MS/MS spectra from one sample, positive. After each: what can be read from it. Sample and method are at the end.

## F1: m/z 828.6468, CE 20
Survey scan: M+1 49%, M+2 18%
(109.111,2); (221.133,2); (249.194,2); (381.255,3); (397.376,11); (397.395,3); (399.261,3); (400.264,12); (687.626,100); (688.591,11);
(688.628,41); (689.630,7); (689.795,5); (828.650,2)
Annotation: Level 3: PE 42:2 | C47H90NO8P | [M+H]+. Sum composition; the individual chains are not resolved. It comes off at 6.0 min.
Peak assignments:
m/z 828.650 C47H91NO8P+ (precursor)
m/z 687.626 C45H83O4+ (loss of C2H8NO4P)

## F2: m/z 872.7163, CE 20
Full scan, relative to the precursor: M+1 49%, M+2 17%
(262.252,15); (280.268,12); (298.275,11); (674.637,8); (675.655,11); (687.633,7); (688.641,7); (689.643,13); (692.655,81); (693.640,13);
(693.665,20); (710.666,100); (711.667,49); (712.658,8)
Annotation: Likely formula C50H97NO10 ([M+H]+, ion C50H98NO10+). Confidence 0.95. It comes off at 5.8 min.
Peak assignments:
m/z 712.658 C47H86NO3+ (loss of C3H12O7)
m/z 711.667 C48H87O3+ (loss of C2H11NO7)
m/z 710.666 C44H88NO5+ (loss of C6H10O5)
m/z 693.640 C44H85O5+ (loss of C6H13NO5)
m/z 692.655 C44H86NO4+ (loss of C6H12O6)
m/z 689.643 C45H85O4+ (loss of C5H13NO6)
m/z 688.641 C41H86NO6+ (loss of C9H12O4)
m/z 298.275 C18H36NO2+
m/z 262.252 C18H32N+

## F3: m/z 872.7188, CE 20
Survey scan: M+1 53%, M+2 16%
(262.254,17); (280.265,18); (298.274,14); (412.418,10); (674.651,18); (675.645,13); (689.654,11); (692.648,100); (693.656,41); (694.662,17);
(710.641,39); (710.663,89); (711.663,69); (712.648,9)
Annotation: Likely formula C50H97NO10 ([M+H]+, ion C50H98NO10+). Confidence 0.95. It comes off at 5.7 min.
Peak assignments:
m/z 712.648 C43H86NO6+ (loss of C7H12O4)
m/z 711.663 C48H87O3+ (loss of C2H11NO7)
m/z 710.663 C44H88NO5+ (loss of C6H10O5)
m/z 693.656 C48H85O2+ (loss of C2H13NO8)
m/z 692.648 C48H84O2+•
m/z 675.645 C48H83O+ (loss of C2H15NO9)
m/z 298.274 C18H36NO2+
m/z 280.265 C18H34NO+
m/z 262.254 C18H32N+

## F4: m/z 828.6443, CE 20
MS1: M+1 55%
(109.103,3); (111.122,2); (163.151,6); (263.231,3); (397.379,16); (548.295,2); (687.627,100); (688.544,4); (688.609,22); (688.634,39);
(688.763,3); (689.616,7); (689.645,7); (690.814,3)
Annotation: [M+H]+ of PE 42:2, C47H90NO8P (rule-based lipid annotation). It comes off at 6.0 min.
Peak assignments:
m/z 689.645 C45H85O4+ (loss of C2H6NO4P)
m/z 688.634 C41H87NO4P+ (loss of C6H4O4)
m/z 687.627 C45H83O4+ (loss of C2H8NO4P)

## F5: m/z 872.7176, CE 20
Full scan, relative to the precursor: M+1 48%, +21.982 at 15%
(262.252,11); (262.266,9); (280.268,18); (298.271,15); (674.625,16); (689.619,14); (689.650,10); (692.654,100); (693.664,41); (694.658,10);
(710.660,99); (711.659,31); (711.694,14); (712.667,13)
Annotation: Likely formula C50H97NO10 ([M+H]+, ion C50H98NO10+). Confidence 0.92. It comes off at 5.7 min.
Peak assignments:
m/z 711.694 C48H89NO2+•
m/z 710.660 C48H86O3+•
m/z 694.658 C48H86O2+•
m/z 692.654 C44H86NO4+ (loss of C6H12O6)
m/z 689.650 C48H83NO+•
m/z 674.625 C40H84NO6+ (loss of C10H14O4)
m/z 262.252 C18H32N+

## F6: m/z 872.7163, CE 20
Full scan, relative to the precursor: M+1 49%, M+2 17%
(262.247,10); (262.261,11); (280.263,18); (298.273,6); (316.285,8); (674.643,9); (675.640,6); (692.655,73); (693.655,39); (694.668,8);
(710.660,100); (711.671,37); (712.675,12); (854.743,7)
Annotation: Likely formula C50H97NO10 ([M+H]+, ion C50H98NO10+). Class: Sphingolipids. Confidence 0.96. It comes off at 5.8 min.
Peak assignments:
m/z 710.660 C48H86O3+•
m/z 694.668 C44H88NO4+ (loss of C6H10O6)
m/z 693.655 C48H85O2+ (loss of C2H13NO8)
m/z 692.655 C44H86NO4+ (loss of C6H12O6)
m/z 675.640 C48H83O+ (loss of C2H15NO9)
m/z 674.643 C44H84NO3+ (loss of C6H14O7)
m/z 316.285 C18H38NO3+
m/z 298.273 C18H36NO2+
m/z 280.263 C18H34NO+

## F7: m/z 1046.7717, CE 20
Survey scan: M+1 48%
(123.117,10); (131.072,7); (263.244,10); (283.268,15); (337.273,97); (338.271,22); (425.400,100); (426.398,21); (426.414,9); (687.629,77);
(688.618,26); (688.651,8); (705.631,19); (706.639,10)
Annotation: Level 4: C57H108NO15+. It comes off at 5.8 min.
Peak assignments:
m/z 706.639 C44H84NO5+
m/z 705.631 C44H83NO5+•
m/z 687.629 C45H83O4+
m/z 425.400 C27H53O3+
m/z 338.271 C20H36NO3+
m/z 337.273 C21H37O3+
m/z 123.117 C9H15+

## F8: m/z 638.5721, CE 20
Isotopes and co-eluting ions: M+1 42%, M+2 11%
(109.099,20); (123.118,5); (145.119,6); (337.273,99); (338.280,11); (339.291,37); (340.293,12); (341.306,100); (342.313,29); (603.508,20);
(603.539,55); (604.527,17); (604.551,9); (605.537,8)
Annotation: DG 36:2, C39H72O5, [M+NH4]+; diacylglycerol by its class-specific fragments. Sum composition; the individual chains are not resolved. It comes off at 5.6 min.
Peak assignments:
m/z 604.527 C38H70NO4+ (loss of CH6O)
m/z 603.539 C39H71O4+ (loss of H2O + NH3)
m/z 341.306 C21H41O3+
m/z 339.291 C21H39O3+
m/z 337.273 C21H37O3+

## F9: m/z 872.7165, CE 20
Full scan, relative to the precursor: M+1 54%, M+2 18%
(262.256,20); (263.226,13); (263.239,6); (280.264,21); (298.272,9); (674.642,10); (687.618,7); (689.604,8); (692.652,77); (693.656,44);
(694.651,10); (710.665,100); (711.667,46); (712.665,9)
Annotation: Likely formula C50H97NO10 ([M+H]+, ion C50H98NO10+). Confidence 0.96. It comes off at 5.8 min.
Peak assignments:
m/z 712.665 C47H86NO3+ (loss of C3H12O7)
m/z 710.665 C44H88NO5+ (loss of C6H10O5)
m/z 694.651 C47H84NO2+ (loss of C3H14O8)
m/z 693.656 C48H85O2+ (loss of C2H13NO8)
m/z 692.652 C44H86NO4+ (loss of C6H12O6)
m/z 687.618 C41H83O7+ (loss of C9H15NO3)
m/z 674.642 C44H84NO3+ (loss of C6H14O7)
m/z 298.272 C18H36NO2+
m/z 280.264 C18H34NO+
m/z 263.226 C17H29NO+•

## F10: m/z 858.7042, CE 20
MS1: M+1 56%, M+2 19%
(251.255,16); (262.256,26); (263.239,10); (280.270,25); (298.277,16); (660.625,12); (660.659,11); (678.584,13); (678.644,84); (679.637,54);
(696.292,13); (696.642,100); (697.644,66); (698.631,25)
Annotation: Likely formula C49H95NO10 ([M+H]+, ion C49H96NO10+). Confidence 0.94. It comes off at 5.5 min.
Peak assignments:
m/z 698.631 C42H84NO6+ (loss of C7H12O4)
m/z 696.642 C47H84O3+•
m/z 679.637 C47H83O2+ (loss of C2H13NO8)
m/z 678.644 C43H84NO4+ (loss of C6H12O6)
m/z 678.584 C38H80NO8+ (loss of C11H16O2)
m/z 660.659 C48H84+•
m/z 660.625 C43H82NO3+ (loss of C6H14O7)

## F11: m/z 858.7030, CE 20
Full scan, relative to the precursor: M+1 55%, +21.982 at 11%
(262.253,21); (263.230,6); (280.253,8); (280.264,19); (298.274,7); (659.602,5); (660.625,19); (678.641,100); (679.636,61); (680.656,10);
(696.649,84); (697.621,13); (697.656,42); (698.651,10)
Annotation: Likely formula C49H95NO10 ([M+H]+, ion C49H96NO10+). Confidence 0.96. It comes off at 5.5 min.
Peak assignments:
m/z 696.649 C43H86NO5+ (loss of C6H10O5)
m/z 680.656 C43H86NO4+ (loss of C6H10O6)
m/z 679.636 C47H83O2+ (loss of C2H13NO8)
m/z 678.641 C43H84NO4+ (loss of C6H12O6)
m/z 660.625 C43H82NO3+ (loss of C6H14O7)
m/z 298.274 C18H36NO2+
m/z 280.264 C18H34NO+
m/z 262.253 C18H32N+

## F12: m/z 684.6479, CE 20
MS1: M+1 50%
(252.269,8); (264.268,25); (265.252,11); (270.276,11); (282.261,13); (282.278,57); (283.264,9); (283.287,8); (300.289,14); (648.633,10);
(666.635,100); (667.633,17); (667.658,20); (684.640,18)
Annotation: Likely formula C42H85NO5 ([M+H]+, ion C42H86NO5+). Confidence 0.92. It comes off at 5.9 min.
Peak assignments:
m/z 666.635 C42H84NO4+ (loss of H2O)
m/z 648.633 C42H82NO3+ (loss of 2 H2O)
m/z 300.289 C18H38NO2+
m/z 283.264 C18H35O2+
m/z 282.278 C18H36NO+
m/z 265.252 C18H33O+
m/z 264.268 C18H34N+
m/z 252.269 C17H34N+

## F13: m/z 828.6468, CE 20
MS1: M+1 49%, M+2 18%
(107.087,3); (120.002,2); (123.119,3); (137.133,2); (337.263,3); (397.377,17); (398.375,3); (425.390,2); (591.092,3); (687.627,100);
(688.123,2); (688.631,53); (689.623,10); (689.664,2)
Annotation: Lipid: PE 42:2 (C47H90NO8P, [M+H]+). Sum composition; the individual chains are not resolved. It comes off at 6.0 min.
Peak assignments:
m/z 689.623 C41H86O5P+ (loss of C6H5NO3)
m/z 687.627 C45H83O4+ (loss of C2H8NO4P)

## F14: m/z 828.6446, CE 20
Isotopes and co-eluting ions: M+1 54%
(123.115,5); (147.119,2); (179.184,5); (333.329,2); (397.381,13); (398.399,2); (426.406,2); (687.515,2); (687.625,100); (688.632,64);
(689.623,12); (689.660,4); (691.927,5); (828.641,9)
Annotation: PE 42:2, C47H90NO8P, [M+H]+; phosphatidylethanolamine by its class-specific fragments. It comes off at 6.0 min.
Peak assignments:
m/z 828.641 C47H91NO8P+ (precursor)
m/z 689.623 C41H86O5P+ (loss of C6H5NO3)
m/z 688.632 C41H87NO4P+ (loss of C6H4O4)
m/z 687.625 C45H83O4+ (loss of C2H8NO4P)
m/z 397.381 C29H49+

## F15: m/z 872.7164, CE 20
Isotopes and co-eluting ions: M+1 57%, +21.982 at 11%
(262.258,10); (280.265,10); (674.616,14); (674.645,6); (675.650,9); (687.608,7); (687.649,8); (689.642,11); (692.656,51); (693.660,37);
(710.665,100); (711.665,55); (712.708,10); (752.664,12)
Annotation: Likely formula C50H97NO10 ([M+H]+, ion C50H98NO10+). Class: Sphingolipids. Confidence 0.94. It comes off at 5.7 min.
Peak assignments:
m/z 712.708 C49H92O2+•
m/z 711.665 C48H87O3+ (loss of C2H11NO7)
m/z 710.665 C44H88NO5+ (loss of C6H10O5)
m/z 692.656 C44H86NO4+ (loss of C6H12O6)
m/z 689.642 C45H85O4+ (loss of C5H13NO6)
m/z 687.649 C42H87O6+ (loss of C8H11NO4)
m/z 674.645 C44H84NO3+ (loss of C6H14O7)
m/z 280.265 C18H34NO+

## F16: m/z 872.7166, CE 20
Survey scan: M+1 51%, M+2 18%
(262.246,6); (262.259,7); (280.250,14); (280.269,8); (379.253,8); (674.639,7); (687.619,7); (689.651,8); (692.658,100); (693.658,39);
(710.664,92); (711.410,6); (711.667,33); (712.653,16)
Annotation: Likely formula C50H97NO10 ([M+H]+, ion C50H98NO10+). Confidence 0.93. It comes off at 5.8 min.
Peak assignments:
m/z 710.664 C44H88NO5+ (loss of C6H10O5)
m/z 693.658 C48H85O2+ (loss of C2H13NO8)
m/z 692.658 C44H86NO4+ (loss of C6H12O6)

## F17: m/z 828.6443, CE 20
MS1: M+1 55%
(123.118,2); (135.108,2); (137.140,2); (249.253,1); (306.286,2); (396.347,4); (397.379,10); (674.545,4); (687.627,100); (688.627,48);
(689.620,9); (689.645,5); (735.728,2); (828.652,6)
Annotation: PE 42:2, C47H90NO8P, [M+H]+; phosphatidylethanolamine by its class-specific fragments. It comes off at 6.0 min.
Peak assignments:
m/z 828.652 C47H91NO8P+ (precursor)
m/z 689.645 C45H85O4+ (loss of C2H6NO4P)
m/z 689.620 C41H86O5P+ (loss of C6H5NO3)
m/z 688.627 C44H82NO4+ (loss of C3H9O4P)
m/z 687.627 C45H83O4+ (loss of C2H8NO4P)
m/z 396.347 C24H46NO3+

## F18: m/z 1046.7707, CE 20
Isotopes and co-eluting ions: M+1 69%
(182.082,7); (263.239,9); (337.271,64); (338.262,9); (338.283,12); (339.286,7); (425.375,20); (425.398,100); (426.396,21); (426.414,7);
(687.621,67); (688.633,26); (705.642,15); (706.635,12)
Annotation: The ion is best explained as C57H108NO15+. It comes off at 5.8 min.
Peak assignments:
m/z 706.635 C44H84NO5+
m/z 705.642 C45H85O5+
m/z 688.633 C45H84O4+•
m/z 687.621 C44H81NO4+•
m/z 426.396 C26H52NO3+
m/z 425.398 C27H53O3+
m/z 425.375 C30H49O+
m/z 338.283 C24H36N+
m/z 182.082 C9H12NO3+

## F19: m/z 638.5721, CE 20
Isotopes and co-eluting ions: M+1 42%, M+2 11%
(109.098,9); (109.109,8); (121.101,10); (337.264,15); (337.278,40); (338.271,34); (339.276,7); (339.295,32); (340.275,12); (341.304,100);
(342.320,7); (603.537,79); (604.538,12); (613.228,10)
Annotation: Ion formula C39H76NO5+; adduct and structure open. Confidence 1.00. It comes off at 5.6 min.
Peak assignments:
m/z 603.537 C39H71O4+ (loss of H2O + NH3)
m/z 341.304 C21H41O3+
m/z 340.275 C24H36O+•
m/z 338.271 C20H36NO3+
m/z 337.278 C24H35N+•
m/z 121.101 C9H13+

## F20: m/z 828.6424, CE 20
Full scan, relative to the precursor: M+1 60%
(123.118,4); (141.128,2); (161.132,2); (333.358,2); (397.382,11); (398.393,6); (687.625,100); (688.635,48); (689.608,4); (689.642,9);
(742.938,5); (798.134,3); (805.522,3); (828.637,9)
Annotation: Lipid: PE 42:2 (C47H90NO8P, [M+H]+). It comes off at 6.0 min.
Peak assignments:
m/z 689.642 C45H85O4+ (loss of C2H6NO4P)
m/z 688.635 C41H87NO4P+ (loss of C6H4O4)
m/z 687.625 C45H83O4+ (loss of C2H8NO4P)
m/z 397.382 C29H49+
m/z 123.118 C9H15+

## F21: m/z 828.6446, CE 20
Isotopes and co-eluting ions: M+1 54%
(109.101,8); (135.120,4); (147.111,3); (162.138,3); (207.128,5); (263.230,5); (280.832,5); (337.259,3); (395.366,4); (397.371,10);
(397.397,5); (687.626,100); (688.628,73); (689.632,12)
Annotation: phosphatidylethanolamine; PE 42:2; C47H90NO8P; [M+H]+. Sum composition; the individual chains are not resolved. It comes off at 6.0 min.
Peak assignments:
m/z 687.626 C45H83O4+ (loss of C2H8NO4P)
m/z 397.371 C28H47N+•
m/z 109.101 C8H13+

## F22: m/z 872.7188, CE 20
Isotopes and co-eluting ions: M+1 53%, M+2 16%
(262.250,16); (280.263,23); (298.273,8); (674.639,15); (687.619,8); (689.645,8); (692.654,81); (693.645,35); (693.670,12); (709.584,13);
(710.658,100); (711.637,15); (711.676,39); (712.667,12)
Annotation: Likely formula C50H97NO10 ([M+H]+, ion C50H98NO10+). Class: Sphingolipids. Confidence 0.95. It comes off at 5.8 min.
Peak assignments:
m/z 710.658 C48H86O3+•
m/z 709.584 C39H81O10+ (loss of C11H17N)
m/z 693.645 C47H83NO2+•
m/z 692.654 C44H86NO4+ (loss of C6H12O6)
m/z 689.645 C45H85O4+ (loss of C5H13NO6)
m/z 674.639 C48H82O+•
m/z 298.273 C18H36NO2+
m/z 280.263 C18H34NO+

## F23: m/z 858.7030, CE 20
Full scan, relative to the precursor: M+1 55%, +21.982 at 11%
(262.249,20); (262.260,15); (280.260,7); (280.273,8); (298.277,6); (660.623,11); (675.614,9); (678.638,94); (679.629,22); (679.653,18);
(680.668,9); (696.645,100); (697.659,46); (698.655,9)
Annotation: Likely formula C49H95NO10 ([M+H]+, ion C49H96NO10+). Confidence 0.92. It comes off at 5.5 min.
Peak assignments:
m/z 696.645 C47H84O3+•
m/z 678.638 C43H84NO4+ (loss of C6H12O6)
m/z 675.614 C40H83O7+ (loss of C9H13NO3)
m/z 660.623 C47H80O+•

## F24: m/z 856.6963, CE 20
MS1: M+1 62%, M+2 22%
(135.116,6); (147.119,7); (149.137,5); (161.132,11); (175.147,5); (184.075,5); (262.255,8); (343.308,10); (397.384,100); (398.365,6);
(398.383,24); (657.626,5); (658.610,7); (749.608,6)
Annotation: [M+NH4]+ of C53H90O7. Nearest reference: *OCC1OC(OC2CCC3(C)C(=CCC4C3CCC3(C)C(C(C)CCC(CC)C(C)C)CCC43)C2)C(O)C(O)C1O with * = one 18:2 acyl chain; the fit is partial. It comes off at 6.0 min.
Peak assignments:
m/z 397.384 C29H49+
m/z 184.075 C12H10NO+
m/z 175.147 C13H19+
m/z 161.132 C12H17+

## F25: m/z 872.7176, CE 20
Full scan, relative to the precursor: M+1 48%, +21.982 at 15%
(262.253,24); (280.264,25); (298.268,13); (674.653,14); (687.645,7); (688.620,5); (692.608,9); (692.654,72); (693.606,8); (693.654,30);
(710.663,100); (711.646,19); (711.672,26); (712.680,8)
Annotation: Likely formula C50H97NO10 ([M+H]+, ion C50H98NO10+). Class: Sphingolipids. Confidence 0.94. It comes off at 5.7 min.
Peak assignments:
m/z 712.680 C44H90NO5+ (loss of C6H8O5)
m/z 711.646 C44H87O6+ (loss of C6H11NO4)
m/z 710.663 C44H88NO5+ (loss of C6H10O5)
m/z 693.654 C48H85O2+ (loss of C2H13NO8)
m/z 693.606 C43H81O6+ (loss of C7H17NO4)
m/z 692.654 C44H86NO4+ (loss of C6H12O6)
m/z 692.608 C39H82NO8+ (loss of C11H16O2)
m/z 687.645 C42H87O6+ (loss of C8H11NO4)
m/z 280.264 C18H34NO+
m/z 262.253 C18H32N+

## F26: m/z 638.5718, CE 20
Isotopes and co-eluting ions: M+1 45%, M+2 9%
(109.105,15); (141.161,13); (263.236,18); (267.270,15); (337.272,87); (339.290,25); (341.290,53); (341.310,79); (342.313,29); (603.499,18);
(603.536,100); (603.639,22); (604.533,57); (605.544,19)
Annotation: Ion formula C39H76NO5+; adduct and structure open. Confidence 1.00. It comes off at 5.6 min.
Peak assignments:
m/z 604.533 C38H70NO4+ (loss of CH6O)
m/z 603.536 C39H71O4+ (loss of H2O + NH3)
m/z 341.310 C24H39N+•
m/z 339.290 C21H39O3+
m/z 337.272 C21H37O3+
m/z 267.270 C18H35O+
m/z 263.236 C18H31O+

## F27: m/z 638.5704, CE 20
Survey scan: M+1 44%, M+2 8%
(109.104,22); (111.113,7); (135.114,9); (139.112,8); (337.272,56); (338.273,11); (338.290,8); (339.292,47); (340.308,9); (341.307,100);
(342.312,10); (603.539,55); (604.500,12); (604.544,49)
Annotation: Ion formula C39H76NO5+; adduct and structure open. Confidence 1.00. It comes off at 5.5 min.
Peak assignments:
m/z 604.544 C39H72O4+•
m/z 603.539 C39H71O4+ (loss of H2O + NH3)
m/z 341.307 C21H41O3+
m/z 337.272 C21H37O3+
m/z 139.112 C9H15O+

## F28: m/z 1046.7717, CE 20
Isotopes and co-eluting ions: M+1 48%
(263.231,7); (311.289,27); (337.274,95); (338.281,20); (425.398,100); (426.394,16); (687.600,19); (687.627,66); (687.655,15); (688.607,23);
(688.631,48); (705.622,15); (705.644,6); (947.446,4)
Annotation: Formula only (level 4): ion C57H108NO15+; adduct uncertain. It comes off at 5.8 min.
Peak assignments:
m/z 705.644 C45H85O5+
m/z 705.622 C41H85O8+
m/z 688.607 C40H82NO7+
m/z 687.655 C45H85NO3+•
m/z 687.627 C45H83O4+
m/z 426.394 C26H52NO3+
m/z 425.398 C27H53O3+
m/z 337.274 C21H37O3+

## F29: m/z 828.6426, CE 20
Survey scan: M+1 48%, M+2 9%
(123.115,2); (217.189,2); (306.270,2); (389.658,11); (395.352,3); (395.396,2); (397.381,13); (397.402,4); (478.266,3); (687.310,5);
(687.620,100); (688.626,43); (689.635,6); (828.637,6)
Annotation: Likely formula C47H90NO8P ([M+H]+, ion C47H91NO8P+). Confidence 0.94. It comes off at 6.1 min.
Peak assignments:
m/z 688.626 C44H82NO4+ (loss of C3H9O4P)
m/z 397.381 C29H49+

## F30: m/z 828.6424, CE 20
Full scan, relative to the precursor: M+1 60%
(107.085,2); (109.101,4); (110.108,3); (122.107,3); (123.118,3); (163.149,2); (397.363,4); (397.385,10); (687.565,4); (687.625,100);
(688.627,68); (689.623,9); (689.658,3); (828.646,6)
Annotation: PE 42:2, C47H90NO8P, [M+H]+; phosphatidylethanolamine by its class-specific fragments. It comes off at 6.0 min.
Peak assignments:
m/z 828.646 C47H91NO8P+ (precursor)
m/z 689.623 C41H86O5P+ (loss of C6H5NO3)
m/z 688.627 C44H82NO4+ (loss of C3H9O4P)
m/z 687.625 C45H83O4+ (loss of C2H8NO4P)
m/z 397.385 C29H49+

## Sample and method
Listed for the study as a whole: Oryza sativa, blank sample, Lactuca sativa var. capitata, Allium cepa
Mass spectrometer: Waters Xevo G2 Q-Tof
Run details: tissue: pericarp; organism: Ananas comosus
Title: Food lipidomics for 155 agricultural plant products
